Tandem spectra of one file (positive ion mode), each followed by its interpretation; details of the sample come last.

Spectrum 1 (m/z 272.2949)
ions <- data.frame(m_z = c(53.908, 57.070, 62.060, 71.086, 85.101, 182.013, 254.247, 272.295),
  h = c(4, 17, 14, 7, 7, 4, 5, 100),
  ion = c(NA, "C4H9+", "C2H8NO+", "C5H11+", "C6H13+", NA, NA, "C17H38NO+ (precursor)"))
Likely formula C17H37NO ([M+H]+, ion C17H38NO+). Retention 6.5 min.
Structure candidates for C17H37NO [M+H]+, most likely first: CCCCCCCCCCCCCC(C)NCCO (in silico), p=12% | 2-pentadecoxyethanamine, CCCCCCCCCCCCCCCOCCN, p=10% | not listed, p=78%

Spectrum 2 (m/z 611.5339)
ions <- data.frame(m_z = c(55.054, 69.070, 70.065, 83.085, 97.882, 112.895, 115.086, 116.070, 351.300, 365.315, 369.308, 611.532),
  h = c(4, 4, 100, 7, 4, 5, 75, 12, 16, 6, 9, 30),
  ion = c("C4H7+", NA, "C4H8N+", "C6H11+", NA, NA, "C5H11N2O+", "C5H10NO2+", "C21H39N2O2+", "C22H41N2O2+", NA, "C36H71N2O5+ (precursor)"))
Likely formula C36H70N2O5 ([M+H]+, ion C36H71N2O5+). Likely class: Carboxylic acids and derivatives. Retention 8.3 min.
Structure candidates for C36H70N2O5 [M+H]+, most likely first: CCCCCCCCCCCCCC(CC(=O)NC(CCCN)C(=O)O)OC(=O)CCCCCCCCCCCC(C)C (in silico), p=8% | CC(C)CCCCCCCCCCCC(=O)OC(CCCCCCCCCCC(C)C)CC(=O)NC(CCCN)C(=O)O (in silico), p=3% | not listed, p=89%

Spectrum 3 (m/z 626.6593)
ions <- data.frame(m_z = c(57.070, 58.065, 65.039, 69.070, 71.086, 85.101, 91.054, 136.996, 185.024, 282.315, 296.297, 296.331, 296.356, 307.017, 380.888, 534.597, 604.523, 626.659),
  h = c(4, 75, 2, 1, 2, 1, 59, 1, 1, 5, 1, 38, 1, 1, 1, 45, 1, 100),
  ion = c("C4H9+", "C3H8N+", NA, NA, NA, NA, "C7H7+", NA, NA, "C19H40N+", NA, "C20H42N+", NA, NA, NA, "C37H76N+ loss of C7H8", NA, "C44H84N+ (precursor)"))
Composition C44H84N+; not identified further. Likely class: Benzene and substituted derivatives. Retention 8.8 min.

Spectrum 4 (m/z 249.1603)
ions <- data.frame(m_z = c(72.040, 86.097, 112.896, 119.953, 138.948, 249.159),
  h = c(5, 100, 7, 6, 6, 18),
  ion = c(NA, "C5H12N+", NA, NA, NA, "C14H21N2O2+ (precursor)"))
Composition C14H21N2O2+; not identified further. Retention 9.8 min.

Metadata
Species: Mus musculus
Mass spectrometer: Q Exactive
Study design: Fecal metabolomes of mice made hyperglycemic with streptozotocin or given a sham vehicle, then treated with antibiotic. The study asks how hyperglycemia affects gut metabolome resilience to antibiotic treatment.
Material: feces
Method: Q Exactive
Strain: C57BL/6J
Study: Hyperglycemic Gut Antibiotic Resilience
Keywords: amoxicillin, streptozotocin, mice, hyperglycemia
